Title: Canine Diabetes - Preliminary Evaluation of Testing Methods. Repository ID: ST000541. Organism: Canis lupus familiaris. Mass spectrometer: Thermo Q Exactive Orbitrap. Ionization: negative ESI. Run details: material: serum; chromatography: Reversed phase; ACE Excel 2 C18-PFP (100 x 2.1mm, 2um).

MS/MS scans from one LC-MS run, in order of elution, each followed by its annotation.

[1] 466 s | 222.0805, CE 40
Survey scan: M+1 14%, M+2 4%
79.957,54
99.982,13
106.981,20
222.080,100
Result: C8H16NO4S-; most likely C8H17NO4S as [M-H]-. No structure assigned.
Peaks: m/z 222.080 precursor; m/z 106.981 C2H3O3S-
Structure candidates for C8H17NO4S [M-H]-, most likely first: 30% hexanoyltaurine, CCCCCC(=O)NCCS(=O)(=O)O; 70% other

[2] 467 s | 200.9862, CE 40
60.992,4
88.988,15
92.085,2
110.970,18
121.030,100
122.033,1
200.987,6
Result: C7H5O5S-; most likely C7H6O5S as [M-H]-. No structure assigned.
Peaks: m/z 200.987 precursor; m/z 121.030 C7H5O2-; m/z 88.988 C2HO4-
Structure candidates for C7H6O5S [M-H]-, most likely first: 13% benzoic acid sulfate, O=C(OS(=O)(=O)O)c1ccccc1; 4% O=Cc1cccc(OS(=O)(=O)O)c1; 83% other

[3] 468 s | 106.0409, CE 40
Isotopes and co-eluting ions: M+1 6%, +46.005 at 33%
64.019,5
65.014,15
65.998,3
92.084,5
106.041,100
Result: C5H4N3-; most likely C5H5N3 as [M-H]-. No structure assigned.
Peaks: m/z 106.041 precursor; m/z 65.014 C3HN2-; m/z 64.019 C4H2N-
Structure candidates for C5H5N3 [M-H]-, most likely first: 6% 2-(1-aminoethylidene)propanedinitrile, CC(N)=C(C#N)C#N; 5% CC(CC#N)=NC#N (in silico); 89% other

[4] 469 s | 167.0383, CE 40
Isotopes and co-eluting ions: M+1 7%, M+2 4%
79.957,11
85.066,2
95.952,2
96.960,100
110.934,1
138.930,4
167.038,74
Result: C5H11O4S-; most likely C5H12O4S as [M-H]-. No structure assigned. Class: Organic sulfuric acids and derivatives.
Peaks: m/z 167.038 precursor; m/z 96.960 HO4S-
Structure candidates for C5H12O4S [M-H]-, most likely first: 13% 1-pentanol sulfate, CCCCCOS(=O)(=O)O; 87% other

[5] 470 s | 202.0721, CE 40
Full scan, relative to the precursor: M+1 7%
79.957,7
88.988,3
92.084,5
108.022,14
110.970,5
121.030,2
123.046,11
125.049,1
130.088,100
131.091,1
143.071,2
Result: C8H12NO5-; most likely C8H13NO5 as [M-H]-. No structure assigned. Class: Carboxylic acids and derivatives.
Peaks: m/z 130.088 C6H12NO2-; m/z 123.046 C7H7O2-; m/z 108.022 C6H4O2-•

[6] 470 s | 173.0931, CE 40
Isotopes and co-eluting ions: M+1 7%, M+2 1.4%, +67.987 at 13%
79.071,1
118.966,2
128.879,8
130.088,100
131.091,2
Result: C7H13N2O3-; most likely C7H14N2O3 as [M-H]-. No structure assigned.
Peaks: m/z 130.088 C6H12NO2-
Structure candidates for C7H14N2O3 [M-H]-, most likely first: 6% CC(C)CC(NC(N)=O)C(=O)O; 4% 2-(carbamoylamino)-3-methylpentanoic acid, CCC(C)C(NC(N)=O)C(=O)O; 90% other

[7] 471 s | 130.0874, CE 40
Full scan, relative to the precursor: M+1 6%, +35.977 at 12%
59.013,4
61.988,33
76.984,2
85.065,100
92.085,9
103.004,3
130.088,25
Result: The ion is C6H12NO2-.
Peaks: m/z 130.088 precursor; m/z 85.065 C5H9O-

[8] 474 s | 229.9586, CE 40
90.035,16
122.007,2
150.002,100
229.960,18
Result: C7H4NO4S2-; most likely C7H5NO4S2 as [M-H]-. No structure assigned.
Peaks: m/z 229.960 precursor; m/z 150.002 C7H4NOS-; m/z 90.035 C6H4N-

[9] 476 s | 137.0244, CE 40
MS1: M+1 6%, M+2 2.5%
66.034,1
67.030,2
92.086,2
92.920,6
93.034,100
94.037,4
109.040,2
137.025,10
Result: C7H5O3-; most likely C7H6O3 as [M-H]-. No structure assigned.
Peaks: m/z 137.025 precursor; m/z 93.034 C6H5O-
Structure candidates for C7H6O3 [M-H]-, most likely first: 19% Salicylic acid, O=C(O)c1ccccc1O; 19% 4-Hydroxybenzoic acid, O=C(O)c1ccc(O)cc1; 5% 3-hydroxybenzoic acid, O=C(O)c1cccc(O)c1; 57% other

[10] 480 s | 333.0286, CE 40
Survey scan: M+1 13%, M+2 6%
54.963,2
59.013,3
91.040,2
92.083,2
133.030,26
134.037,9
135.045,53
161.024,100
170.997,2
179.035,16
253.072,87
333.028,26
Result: C12H13O9S-; most likely C12H14O9S as [M-H]-. No structure assigned.
Peaks: m/z 333.028 precursor; m/z 253.072 C12H13O6-; m/z 179.035 C9H7O4-; m/z 161.024 C9H5O3-; m/z 135.045 C8H7O2-; m/z 133.030 C8H5O2-

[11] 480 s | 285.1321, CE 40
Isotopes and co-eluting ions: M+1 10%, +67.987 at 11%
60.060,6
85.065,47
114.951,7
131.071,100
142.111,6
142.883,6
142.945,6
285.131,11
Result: Not annotated.

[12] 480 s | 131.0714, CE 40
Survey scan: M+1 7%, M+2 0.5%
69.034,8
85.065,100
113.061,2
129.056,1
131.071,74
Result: The ion is C6H11O3-. Class: Fatty Acyls.
Peaks: m/z 131.071 precursor; m/z 85.065 C5H9O-; m/z 69.034 C4H5O-

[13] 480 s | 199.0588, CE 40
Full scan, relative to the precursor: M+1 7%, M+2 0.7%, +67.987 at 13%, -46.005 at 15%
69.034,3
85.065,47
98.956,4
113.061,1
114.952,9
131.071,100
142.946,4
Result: The ion is C7H12NaO5-. Class: Fatty Acyls. This ion alone may not settle the call.
Peaks: m/z 131.071 C6H11O3-; m/z 85.065 C5H9O-

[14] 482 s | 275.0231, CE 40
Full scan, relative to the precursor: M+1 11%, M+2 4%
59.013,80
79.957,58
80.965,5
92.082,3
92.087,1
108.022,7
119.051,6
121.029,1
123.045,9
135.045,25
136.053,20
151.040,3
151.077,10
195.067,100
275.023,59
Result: C10H12O7S, seen as [M-H]-. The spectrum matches Dihydro-ferulic acid sulfate, COc1cc(CCC(=O)O)ccc1OS(=O)(=O)O (MSI level 2). Class: Phenylpropanoids and polyketides / Phenylpropanoic acids.
Peaks: m/z 275.023 precursor; m/z 195.067 C10H11O4- from *Oc1ccc(CCC(=O)O)cc1OC; m/z 151.077 C9H11O2-; m/z 151.040 C8H7O3-; m/z 136.053 C8H8O2-•; m/z 135.045 C8H7O2-; m/z 123.045 C7H7O2-; m/z 121.029 C7H5O2-; m/z 119.051 C8H7O-; m/z 80.965 HO3S-; m/z 59.013 C2H3O2- acetate or sugar cross-ring ion

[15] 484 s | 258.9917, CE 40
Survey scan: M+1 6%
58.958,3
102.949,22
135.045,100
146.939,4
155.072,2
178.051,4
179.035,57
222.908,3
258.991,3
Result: C9H7O7S-; most likely C9H8O7S as [M-H]-. No structure assigned. Class: Cinnamic acids and derivatives.
Peaks: m/z 258.991 precursor; m/z 179.035 C9H7O4-; m/z 135.045 C8H7O2-

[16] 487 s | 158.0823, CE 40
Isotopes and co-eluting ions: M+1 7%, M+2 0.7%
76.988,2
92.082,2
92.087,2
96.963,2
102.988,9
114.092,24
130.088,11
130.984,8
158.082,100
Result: C7H12NO3-; most likely C7H13NO3 as [M-H]-. No structure assigned.
Peaks: m/z 158.082 precursor; m/z 130.088 C6H12NO2-; m/z 114.092 C6H12NO-
Structure candidates for C7H13NO3 [M-H]-, most likely first: 18% 3-amino-5-methyl-2-oxohexanoic acid, CC(C)CC(N)C(=O)C(=O)O; 16% 2-formamido-4-methylpentanoic acid, CC(C)CC(NC=O)C(=O)O; 6% 2-formamido-3-methylpentanoic acid, CCC(C)C(NC=O)C(=O)O; 6% 3-amino-4-methyl-2-oxohexanoic acid, CCC(C)C(N)C(=O)C(=O)O; 6% 2-(2-methylbutylamino)-2-oxoacetic acid, CCC(C)CNC(=O)C(=O)O; 48% other

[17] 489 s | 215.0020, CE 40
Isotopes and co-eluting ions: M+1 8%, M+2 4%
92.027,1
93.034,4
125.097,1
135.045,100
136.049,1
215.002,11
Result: C8H7O5S-; most likely C8H8O5S as [M-H]-. No structure assigned.
Peaks: m/z 215.002 precursor; m/z 135.045 C8H7O2-; m/z 93.034 C6H5O-

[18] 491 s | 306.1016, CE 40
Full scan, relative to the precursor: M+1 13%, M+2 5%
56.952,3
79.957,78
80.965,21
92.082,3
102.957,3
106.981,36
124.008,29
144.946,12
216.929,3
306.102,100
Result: C12H20NO6S-; most likely C12H21NO6S as [M-H]-. No structure assigned.
Peaks: m/z 306.102 precursor; m/z 124.008 C2H6NO3S-; m/z 106.981 C2H3O3S-; m/z 80.965 HO3S-

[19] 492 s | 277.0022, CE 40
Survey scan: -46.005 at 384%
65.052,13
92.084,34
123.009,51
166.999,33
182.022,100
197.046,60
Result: The ion is C9H9O8S-. Class: Benzene and substituted derivatives.
Peaks: m/z 197.046 C9H9O5-; m/z 182.022 C8H6O5-•

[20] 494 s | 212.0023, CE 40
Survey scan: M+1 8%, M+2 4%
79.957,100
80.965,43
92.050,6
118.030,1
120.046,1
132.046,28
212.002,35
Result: Level 2: Indoxyl sulfate | C8H7NO4S | [M-H]- | O=S(=O)(O)Oc1c[nH]c2ccccc12. Class: Organic sulfuric acids and derivatives.
Peaks: m/z 212.002 precursor; m/z 132.046 C8H6NO- from *Oc1c[nH]c2ccccc12; m/z 120.046 C7H6NO-; m/z 118.030 C7H4NO-; m/z 92.050 C6H6N-; m/z 80.965 HO3S-

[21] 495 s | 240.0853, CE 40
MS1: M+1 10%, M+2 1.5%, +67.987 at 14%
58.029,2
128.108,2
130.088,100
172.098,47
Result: C9H15NNaO5-; most likely C8H15NO3 as [M-H+HCOONa]-. No structure assigned. Class: Carboxylic acids and derivatives. This ion alone may not settle the call.
Peaks: m/z 172.098 C8H14NO3-; m/z 130.088 C6H12NO2-

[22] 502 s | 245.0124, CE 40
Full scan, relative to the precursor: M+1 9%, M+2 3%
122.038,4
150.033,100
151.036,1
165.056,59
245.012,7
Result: C9H9O6S-; most likely C9H10O6S as [M-H]-. No structure assigned.
Peaks: m/z 245.012 precursor; m/z 165.056 C9H9O3-; m/z 150.033 C8H6O3-•
Structure candidates for C9H10O6S [M-H]-, most likely first: 13% COc1cc(C(C)=O)ccc1OS(=O)(=O)O (in silico); 5% Paeonol sulfate, COc1ccc(C(C)=O)c(OS(=O)(=O)O)c1; 82% other

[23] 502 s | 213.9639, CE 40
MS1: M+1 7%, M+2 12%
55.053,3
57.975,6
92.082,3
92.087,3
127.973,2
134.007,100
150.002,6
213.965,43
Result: C7H4NO3S2-; most likely C7H5NO3S2 as [M-H]-. No structure assigned.
Peaks: m/z 213.965 precursor; m/z 150.002 C7H4NOS-; m/z 134.007 C7H4NS-; m/z 57.975 CNS-
Structure candidates for C7H5NO3S2 [M-H]-, most likely first: 50% 2-Benzothiazolesulfonic acid, O=S(=O)(O)c1nc2ccccc2s1; 50% other

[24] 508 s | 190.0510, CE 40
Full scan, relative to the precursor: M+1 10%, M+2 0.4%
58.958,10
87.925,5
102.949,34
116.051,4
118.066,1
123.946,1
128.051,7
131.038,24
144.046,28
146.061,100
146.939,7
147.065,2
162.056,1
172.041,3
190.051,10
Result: The ion is C10H8NO3-. Class: Indoles and derivatives.
Peaks: m/z 190.051 precursor; m/z 146.061 C9H8NO-; m/z 144.046 C9H6NO-; m/z 131.038 C8H5NO-•; m/z 128.051 C9H6N-

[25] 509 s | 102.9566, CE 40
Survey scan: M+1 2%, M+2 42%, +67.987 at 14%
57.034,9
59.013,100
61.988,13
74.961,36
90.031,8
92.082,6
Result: No annotation.

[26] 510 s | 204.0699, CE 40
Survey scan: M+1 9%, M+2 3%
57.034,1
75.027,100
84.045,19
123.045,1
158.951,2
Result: The ion is C8H14NO3S-. Class: Carboxylic acids and derivatives.
Peaks: m/z 84.045 C4H6NO-; m/z 75.027 C3H7S-

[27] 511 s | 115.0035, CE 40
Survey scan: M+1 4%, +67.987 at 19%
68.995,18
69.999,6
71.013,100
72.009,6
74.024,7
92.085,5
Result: The ion is C4H3O4-.
Peaks: m/z 71.013 C3H3O2-

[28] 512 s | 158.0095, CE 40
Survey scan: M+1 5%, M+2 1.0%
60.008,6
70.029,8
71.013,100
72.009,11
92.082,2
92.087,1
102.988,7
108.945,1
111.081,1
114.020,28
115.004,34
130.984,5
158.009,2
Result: C5H4NO5-; most likely C5H5NO5 as [M-H]-. No structure assigned. Class: Carboxylic acids and derivatives.
Peaks: m/z 158.009 precursor; m/z 115.004 C4H3O4-; m/z 114.020 C4H4NO3-; m/z 72.009 C2H2NO2-; m/z 71.013 C3H3O2-; m/z 70.029 C3H4NO-; m/z 60.008 CH2NO2-
Structure candidates for C5H5NO5 [M-H]-, most likely first: 14% 2-(2,5-dioxo-1,3-oxazolidin-4-yl)acetic acid, O=C(O)CC1NC(=O)OC1=O; 13% O=C1CC(C(=O)O)NC(=O)O1 (in silico); 10% 2-isocyanatobutanedioic acid, O=C=NC(CC(=O)O)C(=O)O; 5% [(3S)-2,5-dioxooxolan-3-yl]carbamic acid, O=C(O)NC1CC(=O)OC1=O; 4% 5-amino-1,3-dioxepane-2,4,7-trione, NC1CC(=O)OC(=O)OC1=O; 54% other

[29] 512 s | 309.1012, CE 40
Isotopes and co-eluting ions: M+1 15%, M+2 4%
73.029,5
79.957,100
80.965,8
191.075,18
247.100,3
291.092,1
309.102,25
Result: C12H21O7S-; most likely C12H22O7S as [M-H]-. No structure assigned.
Peaks: m/z 309.102 precursor; m/z 191.075 C8H15O3S-; m/z 80.965 HO3S-; m/z 73.029 C3H5O2-
